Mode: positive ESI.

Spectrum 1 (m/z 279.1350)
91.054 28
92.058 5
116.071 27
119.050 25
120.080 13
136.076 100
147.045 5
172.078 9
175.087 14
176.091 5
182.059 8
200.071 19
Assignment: tyrosyl-proline, NC(Cc1ccc(O)cc1)C(=O)N1CCCC1C(=O)O or a close isomer (C14H18N2O4, [M+H]+). (p = 0.92). Elutes at 2.9 min.
Peaks: 200.071 C12H10NO2+ (C2H9NO2 lost) | 175.087 C10H11N2O+ | 147.045 C9H7O2+ | 136.076 C8H10NO+ | 120.080 C8H10N+ | 119.050 C8H7O+ | 116.071 C5H10NO2+ | 91.054 C7H7+
Ranked candidates for C14H18N2O4 [M+H]+: tyrosyl-proline, NC(Cc1ccc(O)cc1)C(=O)N1CCCC1C(=O)O, p=92% | none of these, p=8%

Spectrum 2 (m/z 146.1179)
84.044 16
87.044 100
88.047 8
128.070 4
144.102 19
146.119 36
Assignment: Composition C7H16NO2+; not identified further. (p = 1.00). Elutes at 0.7 min.
Peaks: 146.119 C7H16NO2+ precursor | 87.044 C4H7O2+ (C3H9N lost) | 84.044 C4H6NO+ (C3H10O lost)

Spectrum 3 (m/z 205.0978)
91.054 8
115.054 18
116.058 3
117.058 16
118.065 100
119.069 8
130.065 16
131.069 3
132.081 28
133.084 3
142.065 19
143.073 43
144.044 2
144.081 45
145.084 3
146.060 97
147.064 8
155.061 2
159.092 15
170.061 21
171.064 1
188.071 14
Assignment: [M+H]+ of Tryptophan (C11H12N2O2); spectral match. NC(Cc1c[nH]c2ccccc12)C(=O)O. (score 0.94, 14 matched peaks). Elutes at 3.2 min.
Peaks: 188.071 C11H10NO2+ (NH3 lost) | 170.061 C11H8NO+ (H2O + NH3 lost) | 159.092 C10H11N2+ tryptophan immonium | 146.060 C9H8NO+ (C2H5NO lost) | 144.081 C10H10N+ (CH3NO2 lost) | 143.073 C10H9N+• | 142.065 C10H8N+ (CH5NO2 lost) | 132.081 C9H10N+ (C2H3NO2 lost) | 130.065 C9H8N+ indolylmethyl (quinolinium) | 118.065 C8H8N+ (C3H5NO2 lost) | 117.058 C8H7N+• | 115.054 C9H7+ (C2H6N2O2 lost) | 91.054 C7H7+

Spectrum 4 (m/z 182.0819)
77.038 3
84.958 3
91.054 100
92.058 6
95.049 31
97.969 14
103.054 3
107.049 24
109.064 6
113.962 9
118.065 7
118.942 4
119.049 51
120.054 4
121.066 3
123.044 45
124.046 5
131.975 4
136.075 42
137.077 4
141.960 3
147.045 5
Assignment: Level 2: Tyrosine | C9H11NO3 | [M+H]+ | NC(Cc1ccc(O)cc1)C(=O)O Regioisomers cannot be ruled out by MS2. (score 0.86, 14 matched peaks). Elutes at 0.8 min.
Peaks: 136.075 C8H10NO+ tyrosine immonium | 123.044 C7H7O2+ (C2H5NO lost) | 119.049 C8H7O+ (CH5NO2 lost) | 109.064 C7H9O+ (C2H3NO2 lost) | 107.049 C7H7O+ hydroxybenzyl | 95.049 C6H7O+ (C3H5NO2 lost) | 91.054 C7H7+ benzyl/tropylium | 77.038 C6H5+ phenyl

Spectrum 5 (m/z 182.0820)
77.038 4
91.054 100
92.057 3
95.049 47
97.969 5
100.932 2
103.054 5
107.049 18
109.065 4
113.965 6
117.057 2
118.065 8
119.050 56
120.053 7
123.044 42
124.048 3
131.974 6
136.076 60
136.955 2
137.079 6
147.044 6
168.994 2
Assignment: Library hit: Tyrosine; C9H11NO3; [M+H]+; c1cc(O)ccc1CC(N)C(=O)O. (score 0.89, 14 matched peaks). Elutes at 0.8 min.
Peaks: 147.044 C9H7O2+ (H2O + NH3 lost) | 136.076 C8H10NO+ tyrosine immonium | 123.044 C7H7O2+ (C2H5NO lost) | 119.050 C8H7O+ (CH5NO2 lost) | 118.065 C8H8N+ (CH2O2 + H2O lost) | 109.065 C7H9O+ (C2H3NO2 lost) | 107.049 C7H7O+ hydroxybenzyl | 103.054 C8H7+ (CH5NO3 lost) | 95.049 C6H7O+ (C3H5NO2 lost) | 91.054 C7H7+ benzyl/tropylium | 77.038 C6H5+ phenyl

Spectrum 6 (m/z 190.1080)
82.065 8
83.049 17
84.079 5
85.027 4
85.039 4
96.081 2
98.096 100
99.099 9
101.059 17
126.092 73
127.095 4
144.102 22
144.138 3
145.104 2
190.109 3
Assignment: Composition C8H16NO4+; not identified further. (p = 1.00). Elutes at 0.7 min.
Peaks: 190.109 C8H16NO4+ precursor | 144.102 C7H14NO2+ (CH2O2 lost) | 126.092 C7H12NO+ (CH2O2 + H2O lost) | 101.059 C5H9O2+ (C3H7NO2 lost) | 98.096 C6H12N+ (C2H4O4 lost) | 83.049 C5H7O+ | 82.065 C5H8N+

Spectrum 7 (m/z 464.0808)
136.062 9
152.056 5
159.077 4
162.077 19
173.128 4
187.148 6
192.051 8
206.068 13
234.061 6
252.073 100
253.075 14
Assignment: Level 2: 2-[[9-[(2S,3S,4R,5R)-3,4-dihydroxy-5-(phosphonooxymethyl)oxolan-2-yl]purin-6-yl]amino]butanedioic acid | C14H18N5O11P | [M+H]+ | O=C(O)CC(Nc1ncnc2c1ncn2C1OC(COP(=O)(O)O)C(O)C1O)C(=O)O. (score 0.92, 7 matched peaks). Elutes at 1.3 min.
Peaks: 192.051 C7H6N5O2+ | 162.077 C7H8N5+ | 136.062 C5H6N5+ protonated adenine

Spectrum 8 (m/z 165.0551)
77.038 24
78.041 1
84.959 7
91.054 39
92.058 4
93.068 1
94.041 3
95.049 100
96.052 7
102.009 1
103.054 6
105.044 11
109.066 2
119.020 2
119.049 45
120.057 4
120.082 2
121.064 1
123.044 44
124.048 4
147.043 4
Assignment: Level 3: related to the [M+H-H2O]+ ion of Tropic acid, O=C(O)C(CO)c1ccccc1, with +O (+15.9949 Da). Ion formula C9H9O3+. The formula is firmer than the structure. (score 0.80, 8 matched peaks). Elutes at 1.0 min.
Peaks: 123.044 C7H7O2+ (C2H2O lost) | 121.064 C8H9O+ (CO2 lost) | 119.049 C8H7O+ (CH2O2 lost) | 103.054 C8H7+ (CH2O3 lost) | 95.049 C6H7O+ (C3H2O2 lost) | 91.054 C7H7+ (C2H2O3 lost) | 77.038 C6H5+ (C3H4O3 lost)

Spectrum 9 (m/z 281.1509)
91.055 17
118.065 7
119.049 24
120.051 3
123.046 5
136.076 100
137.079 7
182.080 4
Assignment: Tyrosyl-Valine, CC(C)C(NC(=O)C(N)Cc1ccc(O)cc1)C(=O)O or a close isomer (C14H20N2O4, [M+H]+). Likely class: Carboxylic acids and derivatives. (p = 0.98). Elutes at 2.4 min.
Peaks: 136.076 C8H10NO+ | 119.049 C8H7O+ | 118.065 C8H8N+ | 91.055 C7H7+
Ranked candidates for C14H20N2O4 [M+H]+: Tyrosyl-Valine, CC(C)C(NC(=O)C(N)Cc1ccc(O)cc1)C(=O)O, p=98% | none of these, p=2%

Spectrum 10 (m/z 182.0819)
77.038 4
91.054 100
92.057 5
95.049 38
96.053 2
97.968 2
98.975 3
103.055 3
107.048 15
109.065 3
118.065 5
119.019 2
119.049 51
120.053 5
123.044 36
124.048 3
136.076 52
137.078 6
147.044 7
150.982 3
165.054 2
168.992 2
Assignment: Level 2: Tyrosine | C9H11NO3 | [M+H]+ | NC(Cc1ccc(O)cc1)C(=O)O. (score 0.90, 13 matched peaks). Elutes at 1.0 min.
Peaks: 165.054 C9H9O3+ (NH3 lost) | 147.044 C9H7O2+ (H2O + NH3 lost) | 136.076 C8H10NO+ tyrosine immonium | 123.044 C7H7O2+ (C2H5NO lost) | 119.049 C8H7O+ (CH5NO2 lost) | 118.065 C8H8N+ (CH2O2 + H2O lost) | 109.065 C7H9O+ (C2H3NO2 lost) | 107.048 C7H7O+ hydroxybenzyl | 103.055 C8H7+ (CH5NO3 lost) | 95.049 C6H7O+ (C3H5NO2 lost) | 91.054 C7H7+ benzyl/tropylium | 77.038 C6H5+ phenyl

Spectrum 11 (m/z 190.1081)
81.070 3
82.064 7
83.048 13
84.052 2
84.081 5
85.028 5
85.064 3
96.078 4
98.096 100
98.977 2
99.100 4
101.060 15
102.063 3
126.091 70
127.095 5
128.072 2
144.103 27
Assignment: Composition C8H16NO4+; not identified further. Likely class: Carboxylic acids and derivatives. (p = 1.00). Elutes at 0.7 min.
Peaks: 144.103 C7H14NO2+ (CH2O2 lost) | 126.091 C7H12NO+ (CH2O2 + H2O lost) | 101.060 C5H9O2+ (C3H7NO2 lost) | 98.096 C6H12N+ (C2H4O4 lost) | 85.028 C4H5O2+ | 84.081 C5H10N+ | 83.048 C5H7O+ | 82.064 C5H8N+

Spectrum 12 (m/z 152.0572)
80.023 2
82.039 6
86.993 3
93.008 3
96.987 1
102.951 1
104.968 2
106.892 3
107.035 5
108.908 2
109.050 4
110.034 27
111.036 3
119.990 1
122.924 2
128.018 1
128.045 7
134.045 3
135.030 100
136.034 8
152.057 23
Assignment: Putatively guanine (C5H5N5O, [M+H]+): c1(N)nc(=O)c2[nH]cnc2[nH]1 The isomer Isoguanine (Nc1nc(=O)[nH]c2nc[nH]c12) fits about as well. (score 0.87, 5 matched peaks). Elutes at 1.2 min.
Peaks: 152.057 C5H6N5O+ precursor | 135.030 C5H3N4O+ (NH3 lost) | 134.045 C5H4N5+ (H2O lost) | 110.034 C4H4N3O+ (CH2N2 lost) | 109.050 C4H5N4+ (HNCO lost)

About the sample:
Organism or sample type: Kyphosus hawaiiensis
Acquired on: maXis
Preparation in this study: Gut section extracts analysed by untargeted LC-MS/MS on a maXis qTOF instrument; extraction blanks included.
Sample: treatment: Sargassum diet; setting: farmed; material: hindgut
Dataset: Kyphosid gut samples from Kona monodiet trials Feb 2020
